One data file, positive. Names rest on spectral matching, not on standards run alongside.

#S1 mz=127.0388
- 81.033[100] [C5H5O+ loss of CH2O2]
- 109.028[80] [C6H5O2+ loss of H2O]
- 127.039[25] [C6H7O3+ precursor]
Annotation: Ion formula C6H7O3+; adduct and structure open. Confidence 1.00. Elutes at 40 s.

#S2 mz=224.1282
- 77.038[42] [C6H5+]
- 79.054[39] [C6H7+]
- 91.054[100] [C7H7+]
- 93.070[56] [C7H9+]
- 95.049[88] [C6H7O+]
- 96.937[20]
- 103.054[18] [C8H7+]
- 105.045[41]
- 114.948[28]
- 119.049[13] [C8H7O+]
- 132.959[16]
- 209.253[6]
Annotation: Ion formula C12H18NO3+; adduct and structure open. Confidence 0.98. Elutes at 42 s.

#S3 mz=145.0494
- 81.033[24] [C5H5O+ loss of CH2O2 + H2O]
- 85.028[32] [C4H5O2+ loss of C2H4O2]
- 86.060[4]
- 97.028[31] [C5H5O2+ loss of CH4O2]
- 98.060[4]
- 98.096[6]
- 99.044[100] [C5H7O2+ loss of CH2O2]
- 100.075[6]
- 103.955[5]
- 115.039[5] [C5H7O3+ loss of CH2O]
- 121.966[16]
- 127.039[18] [C6H7O3+ loss of H2O]
- 145.049[5] [C6H9O4+ precursor]
Annotation: Ion formula C6H9O4+; adduct and structure open. Confidence 1.00. Elutes at 45 s.

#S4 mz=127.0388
- 81.033[87] [C5H5O+ loss of CH2O2]
- 109.028[70] [C6H5O2+ loss of H2O]
- 127.039[100] [C6H7O3+ precursor]
Annotation: Ion formula C6H7O3+; adduct and structure open. Likely class: Phenols. Confidence 1.00. Elutes at 48 s.

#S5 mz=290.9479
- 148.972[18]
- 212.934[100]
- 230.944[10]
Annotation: Unknown. Elutes at 70 s.

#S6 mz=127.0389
- 81.033[14] [C5H5O+ loss of CH2O2]
- 108.044[4]
- 109.028[73] [C6H5O2+ loss of H2O]
- 127.039[100] [C6H7O3+ precursor]
Annotation: Ion formula C6H7O3+; adduct and structure open. Likely class: Phenols. Confidence 1.00. Elutes at 75 s.

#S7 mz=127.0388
- 81.033[100] [C5H5O+ loss of CH2O2]
- 109.028[83] [C6H5O2+ loss of H2O]
- 127.039[81] [C6H7O3+ precursor]
Annotation: Ion formula C6H7O3+; adduct and structure open. Likely class: Phenols. Confidence 1.00. Elutes at 80 s.

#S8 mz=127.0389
- 81.033[100] [C5H5O+ loss of CH2O2]
- 109.028[81] [C6H5O2+ loss of H2O]
- 127.039[61] [C6H7O3+ precursor]
Annotation: Ion formula C6H7O3+; adduct and structure open. Likely class: Phenols. Confidence 1.00. Elutes at 84 s.

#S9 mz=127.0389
- 81.033[100] [C5H5O+ loss of CH2O2]
- 109.028[78] [C6H5O2+ loss of H2O]
- 127.039[46] [C6H7O3+ precursor]
Annotation: Ion formula C6H7O3+; adduct and structure open. Confidence 1.00. Elutes at 88 s.

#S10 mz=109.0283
- 80.049[8]
- 81.033[100] [C5H5O+ loss of CO]
- 82.065[4]
- 109.028[12] [C6H5O2+ precursor]
Annotation: Ion formula C6H5O2+; adduct and structure open. Confidence 1.00. Elutes at 89 s.
Chance of each structure: 1,2-Benzoquinone, O=C1C=CC=CC1=O as [M+H]+ 30%; 1,4-benzoquinone, O=C1C=CC(=O)C=C1 as [M+H]+ 20%; 5-Hydroxymethyl-2-furancarboxaldehyde, O=Cc1ccc(CO)o1 as [M+H-H2O]+ 5%; Hydroxyquinol, Oc1ccc(O)c(O)c1 as [M+H-H2O]+ 4%; other 41%

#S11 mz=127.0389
- 81.033[100] [C5H5O+ loss of CH2O2]
- 109.028[79] [C6H5O2+ loss of H2O]
- 127.039[40] [C6H7O3+ precursor]
Annotation: Ion formula C6H7O3+; adduct and structure open. Confidence 1.00. Elutes at 92 s.

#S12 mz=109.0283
- 80.049[7]
- 81.033[100] [C5H5O+ loss of CO]
- 81.070[4]
- 109.028[15] [C6H5O2+ precursor]
Annotation: Ion formula C6H5O2+; adduct and structure open. Confidence 1.00. Elutes at 94 s.
Chance of each structure: 1,2-Benzoquinone, O=C1C=CC=CC1=O as [M+H]+ 30%; 1,4-benzoquinone, O=C1C=CC(=O)C=C1 as [M+H]+ 20%; 5-Hydroxymethyl-2-furancarboxaldehyde, O=Cc1ccc(CO)o1 as [M+H-H2O]+ 5%; Hydroxyquinol, Oc1ccc(O)c(O)c1 as [M+H-H2O]+ 4%; other 41%

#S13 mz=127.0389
- 81.033[100] [C5H5O+ loss of CH2O2]
- 109.028[78] [C6H5O2+ loss of H2O]
- 127.039[36] [C6H7O3+ precursor]
Annotation: Ion formula C6H7O3+; adduct and structure open. Confidence 1.00. Elutes at 96 s.

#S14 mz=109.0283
- 80.050[5]
- 81.033[100] [C5H5O+ loss of CO]
- 82.065[5]
- 109.028[12] [C6H5O2+ precursor]
Annotation: Ion formula C6H5O2+; adduct and structure open. Confidence 1.00. Elutes at 98 s.
Chance of each structure: 1,2-Benzoquinone, O=C1C=CC=CC1=O as [M+H]+ 30%; 1,4-benzoquinone, O=C1C=CC(=O)C=C1 as [M+H]+ 20%; 5-Hydroxymethyl-2-furancarboxaldehyde, O=Cc1ccc(CO)o1 as [M+H-H2O]+ 5%; Hydroxyquinol, Oc1ccc(O)c(O)c1 as [M+H-H2O]+ 4%; other 41%

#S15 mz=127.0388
- 81.033[100] [C5H5O+ loss of CH2O2]
- 109.028[77] [C6H5O2+ loss of H2O]
- 127.039[33] [C6H7O3+ precursor]
Annotation: Ion formula C6H7O3+; adduct and structure open. Confidence 1.00. Elutes at 100 s.

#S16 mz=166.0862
- 93.070[3] [C7H9+ loss of C2H3NO2]
- 103.054[12] [C8H7+ loss of CH5NO2]
- 120.081[100] [C8H10N+ loss of CH2O2]
- 166.086[5] [C9H12NO2+ precursor]
Annotation: [M+H]+, C9H11NO2, NC(Cc1ccccc1)C(=O)O, Phenylalanine [level 2] Regioisomers cannot be ruled out by MS2. (Carboxylic acids and derivatives). Elutes at 104 s.

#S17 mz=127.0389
- 81.033[100] [C5H5O+ loss of CH2O2]
- 109.028[75] [C6H5O2+ loss of H2O]
- 127.039[29] [C6H7O3+ precursor]
Annotation: Ion formula C6H7O3+; adduct and structure open. Confidence 1.00. Elutes at 104 s.

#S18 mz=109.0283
- 80.049[4]
- 81.033[100] [C5H5O+ loss of CO]
- 82.065[3]
- 109.028[11] [C6H5O2+ precursor]
Annotation: Ion formula C6H5O2+; adduct and structure open. Confidence 1.00. Elutes at 105 s.
Chance of each structure: 1,2-Benzoquinone, O=C1C=CC=CC1=O as [M+H]+ 30%; 1,4-benzoquinone, O=C1C=CC(=O)C=C1 as [M+H]+ 20%; 5-Hydroxymethyl-2-furancarboxaldehyde, O=Cc1ccc(CO)o1 as [M+H-H2O]+ 5%; Hydroxyquinol, Oc1ccc(O)c(O)c1 as [M+H-H2O]+ 4%; other 41%

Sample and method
Mass spectrometer: Orbitrap Fusion
Preparation in this study: Standard dissolved in DMSO, then diluted with water to 1:4 DMSO:water. Analysed on an Orbitrap Fusion with MS and MS/MS.
Run type: standard
Method: positive mode, Orbitrap Fusion
Material: globomycin standard
Data set: Globomycin standard mass spectrums positive and negative mode MS and MS/MS
Tags: Globomycin standard
